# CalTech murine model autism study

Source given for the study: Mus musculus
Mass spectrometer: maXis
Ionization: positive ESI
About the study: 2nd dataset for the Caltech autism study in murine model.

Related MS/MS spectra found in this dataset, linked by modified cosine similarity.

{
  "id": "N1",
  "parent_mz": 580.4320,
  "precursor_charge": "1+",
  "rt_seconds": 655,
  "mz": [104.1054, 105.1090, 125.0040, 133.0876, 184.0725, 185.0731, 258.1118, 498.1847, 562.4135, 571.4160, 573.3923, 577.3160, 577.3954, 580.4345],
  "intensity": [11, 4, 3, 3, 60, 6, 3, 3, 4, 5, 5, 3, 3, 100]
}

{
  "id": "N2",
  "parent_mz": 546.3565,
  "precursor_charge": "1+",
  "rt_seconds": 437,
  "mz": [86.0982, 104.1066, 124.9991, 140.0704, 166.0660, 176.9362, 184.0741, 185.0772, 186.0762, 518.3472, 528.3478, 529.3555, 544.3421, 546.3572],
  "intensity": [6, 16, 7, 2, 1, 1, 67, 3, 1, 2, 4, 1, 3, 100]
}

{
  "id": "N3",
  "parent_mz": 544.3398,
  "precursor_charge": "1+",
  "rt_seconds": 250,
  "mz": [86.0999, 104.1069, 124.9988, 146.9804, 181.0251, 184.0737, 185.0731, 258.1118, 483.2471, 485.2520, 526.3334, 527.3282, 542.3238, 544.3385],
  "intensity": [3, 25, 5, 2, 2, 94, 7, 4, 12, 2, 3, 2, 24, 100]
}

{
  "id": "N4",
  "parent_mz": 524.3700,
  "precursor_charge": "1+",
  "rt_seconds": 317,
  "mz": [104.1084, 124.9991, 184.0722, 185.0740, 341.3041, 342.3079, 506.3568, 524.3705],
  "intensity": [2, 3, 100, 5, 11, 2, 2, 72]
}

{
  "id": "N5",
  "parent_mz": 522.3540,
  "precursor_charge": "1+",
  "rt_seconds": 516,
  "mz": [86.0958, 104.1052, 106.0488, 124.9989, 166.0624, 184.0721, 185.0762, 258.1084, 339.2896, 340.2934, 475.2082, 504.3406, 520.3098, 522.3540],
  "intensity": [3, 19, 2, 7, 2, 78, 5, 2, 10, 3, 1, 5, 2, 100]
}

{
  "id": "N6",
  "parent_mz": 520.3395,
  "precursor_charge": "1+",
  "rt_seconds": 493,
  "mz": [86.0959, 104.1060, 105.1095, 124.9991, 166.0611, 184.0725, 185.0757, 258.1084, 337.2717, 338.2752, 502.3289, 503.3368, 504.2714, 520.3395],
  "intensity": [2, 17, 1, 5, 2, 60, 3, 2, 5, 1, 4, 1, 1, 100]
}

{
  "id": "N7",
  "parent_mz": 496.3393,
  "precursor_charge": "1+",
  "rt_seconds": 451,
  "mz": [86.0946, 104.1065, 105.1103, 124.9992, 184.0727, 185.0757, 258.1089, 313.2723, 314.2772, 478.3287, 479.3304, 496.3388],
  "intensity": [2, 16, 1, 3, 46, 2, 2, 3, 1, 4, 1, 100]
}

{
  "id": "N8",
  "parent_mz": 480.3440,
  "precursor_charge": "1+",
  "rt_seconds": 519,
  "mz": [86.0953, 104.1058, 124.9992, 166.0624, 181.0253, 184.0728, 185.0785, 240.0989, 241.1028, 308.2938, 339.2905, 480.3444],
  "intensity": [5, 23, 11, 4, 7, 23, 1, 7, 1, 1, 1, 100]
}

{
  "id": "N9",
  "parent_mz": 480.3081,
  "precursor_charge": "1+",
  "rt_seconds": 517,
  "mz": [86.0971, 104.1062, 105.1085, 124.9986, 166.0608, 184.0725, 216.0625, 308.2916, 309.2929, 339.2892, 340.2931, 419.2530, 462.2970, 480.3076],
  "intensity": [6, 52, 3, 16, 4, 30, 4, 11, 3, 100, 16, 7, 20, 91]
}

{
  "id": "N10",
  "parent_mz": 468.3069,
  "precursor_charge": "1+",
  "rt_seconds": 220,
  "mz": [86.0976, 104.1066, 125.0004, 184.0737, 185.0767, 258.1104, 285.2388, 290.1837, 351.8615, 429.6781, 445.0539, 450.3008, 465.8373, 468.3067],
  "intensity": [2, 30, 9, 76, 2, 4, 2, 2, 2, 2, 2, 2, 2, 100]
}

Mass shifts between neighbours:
N5 vs N6: delta m/z 2.0145, +H2
N5 vs N7: delta m/z 26.0147, +C2H2
N4 vs N5: delta m/z 2.0160, +H2
N2 vs N5: delta m/z 24.0025, +C2
N5 vs N10: delta m/z 54.0471, +C4H6
N5 vs N8: delta m/z 42.0100, +C2H2O
N5 vs N9: delta m/z 42.0459, +C3H6
N3 vs N6: delta m/z 24.0003, +C2
N1 vs N6: delta m/z 60.0925, +C4H12

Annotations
N5: Fragments are those of a lysophosphatidylcholine. Mass fits LPC 18:1, C26H52NO7P, as [M+H]+.
N6: Fragment formulas: 502.3289 C26H49NO6P+, 337.2717 C21H37O3+, 184.0725 C5H15NO4P+, 124.9991 C2H6O4P+, 104.1060 C5H14NO+. Lipid: LPC 18:2 (C26H50NO7P, [M+H]+). Double-bond position and branching are not determined.
N7: Lipid: LPC 16:0 (C24H50NO7P, [M+H]+). Branching and the place of the chain on the backbone are not determined.
N4: Ion formula C26H55NO7P+; adduct and structure open. Class: Glycerophospholipids.
N2: Level 3: LPC 20:3 | C28H52NO7P | [M+H]+. Double-bond position and branching are not determined.
N10: Assigned ions: 184.0737 C5H15NO4P+, 125.0004 C2H6O4P+, 104.1066 C5H14NO+. Fragments are those of a lysophosphatidylcholine. Mass fits LPC 14:0, C22H46NO7P, as [M+H]+.
N8: Ion C24H51NO6P+, likely [M+H]+ of C24H50NO6P; structure open. Class: Glycerophospholipids.
N9: Ion formula C23H47NO7P+; adduct and structure open. Class: Glycerophospholipids.
N3: Lipid LPC 20:4 (C28H50NO7P, [M+H]+); chains and positions are not fixed.
N1: Lipid: LPC 22:0 (C30H62NO7P, [M+H]+). The spectrum gives chain length, not branching or attachment site.
